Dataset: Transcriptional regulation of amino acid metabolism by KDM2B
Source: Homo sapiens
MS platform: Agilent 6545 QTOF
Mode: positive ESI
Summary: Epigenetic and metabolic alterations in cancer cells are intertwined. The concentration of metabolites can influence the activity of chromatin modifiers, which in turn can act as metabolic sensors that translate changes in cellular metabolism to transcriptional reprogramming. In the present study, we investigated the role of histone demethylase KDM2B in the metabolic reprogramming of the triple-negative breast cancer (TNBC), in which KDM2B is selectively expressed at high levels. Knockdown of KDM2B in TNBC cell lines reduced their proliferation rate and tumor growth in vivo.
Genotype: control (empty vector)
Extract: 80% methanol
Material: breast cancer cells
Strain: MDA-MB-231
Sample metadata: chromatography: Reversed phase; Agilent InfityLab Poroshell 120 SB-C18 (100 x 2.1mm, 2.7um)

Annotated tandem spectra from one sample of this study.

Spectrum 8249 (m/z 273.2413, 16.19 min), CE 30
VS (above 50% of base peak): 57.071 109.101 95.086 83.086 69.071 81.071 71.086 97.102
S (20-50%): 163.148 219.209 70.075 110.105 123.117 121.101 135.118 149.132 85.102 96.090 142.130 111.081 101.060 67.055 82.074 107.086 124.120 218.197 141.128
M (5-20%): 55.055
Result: Likely formula C16H32O3 ([M+H]+, ion C16H33O3+). Likely class: Fatty Acyls.
Peaks: 141.128 C9H17O+ | 135.118 C10H15+ | 123.117 C9H15+ | 121.101 C9H13+ | 111.081 C7H11O+ | 109.101 C8H13+ | 107.086 C8H11+ | 101.060 C5H9O2+ | 97.102 C7H13+ | 95.086 C7H11+ | 85.102 C6H13+ | 83.086 C6H11+ | 81.071 C6H9+ | 71.086 C5H11+ | 69.071 C5H9+ | 67.055 C5H7+ | 57.071 C4H9+ | 55.055 C4H7+

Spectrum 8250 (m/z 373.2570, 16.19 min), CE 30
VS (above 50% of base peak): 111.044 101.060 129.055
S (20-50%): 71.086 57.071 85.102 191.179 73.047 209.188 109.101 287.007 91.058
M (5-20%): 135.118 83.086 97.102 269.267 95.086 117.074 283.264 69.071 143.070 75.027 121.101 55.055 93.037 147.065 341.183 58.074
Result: Likely formula C20H36O6 ([M+H]+, ion C20H37O6+).
Peaks: 283.264 C18H35O2+ | 147.065 C6H11O4+ | 143.070 C7H11O3+ | 135.118 C10H15+ | 129.055 C6H9O3+ | 121.101 C9H13+ | 111.044 C6H7O2+ | 109.101 C8H13+ | 101.060 C5H9O2+ | 97.102 C7H13+ | 95.086 C7H11+ | 85.102 C6H13+ | 83.086 C6H11+ | 71.086 C5H11+ | 69.071 C5H9+ | 57.071 C4H9+ | 55.055 C4H7+

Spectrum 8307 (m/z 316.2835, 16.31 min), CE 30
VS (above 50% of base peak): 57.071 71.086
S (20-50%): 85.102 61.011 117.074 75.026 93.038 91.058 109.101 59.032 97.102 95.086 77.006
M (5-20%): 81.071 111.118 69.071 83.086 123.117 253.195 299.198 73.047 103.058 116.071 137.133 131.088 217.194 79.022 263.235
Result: Composition C18H38NO3+; not identified further.
Peaks: 137.133 C10H17+ | 123.117 C9H15+ | 111.118 C8H15+ | 109.101 C8H13+ | 97.102 C7H13+ | 95.086 C7H11+ | 85.102 C6H13+ | 83.086 C6H11+ | 81.071 C6H9+ | 71.086 C5H11+ | 69.071 C5H9+ | 57.071 C4H9+

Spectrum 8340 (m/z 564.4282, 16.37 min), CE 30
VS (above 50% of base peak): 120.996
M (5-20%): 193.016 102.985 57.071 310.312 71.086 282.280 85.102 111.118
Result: Likely formula C30H58O6S ([M+NH4]+, ion C30H62NO6S+).
Peaks: 310.312 C20H40NO+ | 282.280 C18H36NO+ | 120.996 C3H5O3S+ | 111.118 C8H15+ | 102.985 C3H3O2S+ | 85.102 C6H13+ | 71.086 C5H11+ | 57.071 C4H9+
Candidates for C30H58O6S [M+NH4]+, with the chance of each: 15% Propanoic acid, 3,3'-sulfonylbis-, didodecyl ester, CCCCCCCCCCCCOC(=O)CCS(=O)(=O)CCC(=O)OCCCCCCCCCCCC | 3% CCCCCCCCCCC(C)OC(=O)CCS(=O)(=O)CCC(=O)OC(C)CCCCCCCCCC (in silico) | 82% other

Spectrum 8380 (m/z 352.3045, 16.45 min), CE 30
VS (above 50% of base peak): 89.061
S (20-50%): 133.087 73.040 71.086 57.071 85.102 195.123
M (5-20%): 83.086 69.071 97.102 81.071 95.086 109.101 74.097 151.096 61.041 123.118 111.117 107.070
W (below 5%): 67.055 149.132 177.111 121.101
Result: Likely formula C18H38O5 ([M+NH4]+, ion C18H42NO5+).
Peaks: 195.123 C8H19O5+ | 151.096 C6H15O4+ | 123.118 C9H15+ | 121.101 C9H13+ | 111.117 C8H15+ | 109.101 C8H13+ | 107.070 C4H11O3+ | 97.102 C7H13+ | 95.086 C7H11+ | 85.102 C6H13+ | 83.086 C6H11+ | 81.071 C6H9+ | 71.086 C5H11+ | 69.071 C5H9+ | 67.055 C5H7+ | 57.071 C4H9+
Candidates for C18H38O5 [M+NH4]+, with the chance of each: 15% 2-[2-[2-(2-decoxyethoxy)ethoxy]ethoxy]ethanol, CCCCCCCCCCOCCOCCOCCOCCO | 85% other

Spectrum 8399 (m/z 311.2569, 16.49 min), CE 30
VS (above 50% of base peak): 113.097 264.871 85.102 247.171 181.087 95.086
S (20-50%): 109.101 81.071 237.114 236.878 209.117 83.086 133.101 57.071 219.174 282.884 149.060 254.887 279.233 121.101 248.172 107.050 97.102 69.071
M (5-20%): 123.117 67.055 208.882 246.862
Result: Composition C19H35O3+; not identified further.
Peaks: 279.233 C18H31O2+ | 133.101 C10H13+ | 123.117 C9H15+ | 121.101 C9H13+ | 113.097 C7H13O+ | 109.101 C8H13+ | 107.050 C7H7O+ | 97.102 C7H13+ | 95.086 C7H11+ | 85.102 C6H13+ | 83.086 C6H11+ | 81.071 C6H9+ | 69.071 C5H9+ | 67.055 C5H7+ | 57.071 C4H9+

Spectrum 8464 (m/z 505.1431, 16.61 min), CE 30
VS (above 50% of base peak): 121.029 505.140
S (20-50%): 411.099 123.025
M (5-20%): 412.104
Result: No confident match or formula.

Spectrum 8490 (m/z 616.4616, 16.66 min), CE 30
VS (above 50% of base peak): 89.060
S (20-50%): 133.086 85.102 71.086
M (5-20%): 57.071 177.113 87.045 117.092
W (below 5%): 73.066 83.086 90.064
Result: Likely formula C30H62O11 ([M+NH4]+, ion C30H66NO11+). Likely class: Organooxygen compounds.
Peaks: 177.113 C8H17O4+ | 133.086 C6H13O3+ | 117.092 C6H13O2+ | 89.060 C4H9O2+ | 87.045 C4H7O2+ | 85.102 C6H13+ | 83.086 C6H11+ | 73.066 C4H9O+ | 71.086 C5H11+ | 57.071 C4H9+
Candidates for C30H62O11 [M+NH4]+, with the chance of each: 46% CCCCCCCCCCOCCOCCOCCOCCOCCOCCOCCOCCOCCOCCO | 54% other

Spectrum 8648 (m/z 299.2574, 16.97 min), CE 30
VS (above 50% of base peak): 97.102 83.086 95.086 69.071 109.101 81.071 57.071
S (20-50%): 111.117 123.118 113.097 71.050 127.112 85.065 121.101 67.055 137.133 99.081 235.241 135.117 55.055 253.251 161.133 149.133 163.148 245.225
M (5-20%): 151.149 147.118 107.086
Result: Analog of FA 16:1; mass difference +44.0262, +C2H4O. (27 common, 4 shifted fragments) That gives C18H34O3 ([M+H]+). The link is tentative.
Peaks: 163.148 C12H19+ | 151.149 C11H19+ | 149.133 C11H17+ | 137.133 C10H17+ | 135.117 C10H15+ | 127.112 C8H15O+ | 123.118 C9H15+ | 121.101 C9H13+ | 113.097 C7H13O+ | 111.117 C8H15+ | 109.101 C8H13+ | 107.086 C8H11+ | 99.081 C6H11O+ | 97.102 C7H13+ | 95.086 C7H11+ | 85.065 C5H9O+ | 83.086 C6H11+ | 81.071 C6H9+ | 71.050 C4H7O+ | 69.071 C5H9+ | 67.055 C5H7+ | 57.071 C4H9+ | 55.055 C4H7+

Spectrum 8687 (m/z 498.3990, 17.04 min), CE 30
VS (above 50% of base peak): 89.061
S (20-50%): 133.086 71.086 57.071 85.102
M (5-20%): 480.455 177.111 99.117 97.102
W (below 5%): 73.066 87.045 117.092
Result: Likely formula C25H52O8 ([M+NH4]+, ion C25H56NO8+). Likely class: Organooxygen compounds.
Peaks: 133.086 C6H13O3+ | 117.092 C6H13O2+ | 99.117 C7H15+ | 97.102 C7H13+ | 89.061 C4H9O2+ | 87.045 C4H7O2+ | 85.102 C6H13+ | 73.066 C4H9O+ | 71.086 C5H11+ | 57.071 C4H9+
Candidates for C25H52O8 [M+NH4]+, with the chance of each: 47% CCCCCCCCCCCOCCOCCOCCOCCOCCOCCOCCO | 53% other

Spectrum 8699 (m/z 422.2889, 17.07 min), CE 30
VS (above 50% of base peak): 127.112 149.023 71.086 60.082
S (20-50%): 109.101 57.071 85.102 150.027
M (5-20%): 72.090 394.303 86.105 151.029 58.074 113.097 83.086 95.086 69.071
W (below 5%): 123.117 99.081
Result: Composition C24H40NO5+; not identified further.
Peaks: 149.023 C8H5O3+ | 127.112 C8H15O+ | 123.117 C9H15+ | 113.097 C7H13O+ | 109.101 C8H13+ | 99.081 C6H11O+ | 95.086 C7H11+ | 85.102 C6H13+ | 83.086 C6H11+ | 71.086 C5H11+ | 69.071 C5H9+ | 57.071 C4H9+

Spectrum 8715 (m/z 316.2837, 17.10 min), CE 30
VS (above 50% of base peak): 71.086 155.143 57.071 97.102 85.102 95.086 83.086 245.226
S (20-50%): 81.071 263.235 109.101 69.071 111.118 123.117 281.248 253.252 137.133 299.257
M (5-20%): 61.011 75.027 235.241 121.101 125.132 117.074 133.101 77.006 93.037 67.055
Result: Likely formula C18H34O3 ([M+NH4]+, ion C18H38NO3+).
Peaks: 281.248 C18H33O2+ | 155.143 C10H19O+ | 137.133 C10H17+ | 133.101 C10H13+ | 125.132 C9H17+ | 123.117 C9H15+ | 121.101 C9H13+ | 111.118 C8H15+ | 109.101 C8H13+ | 97.102 C7H13+ | 95.086 C7H11+ | 85.102 C6H13+ | 83.086 C6H11+ | 81.071 C6H9+ | 71.086 C5H11+ | 69.071 C5H9+ | 67.055 C5H7+ | 57.071 C4H9+
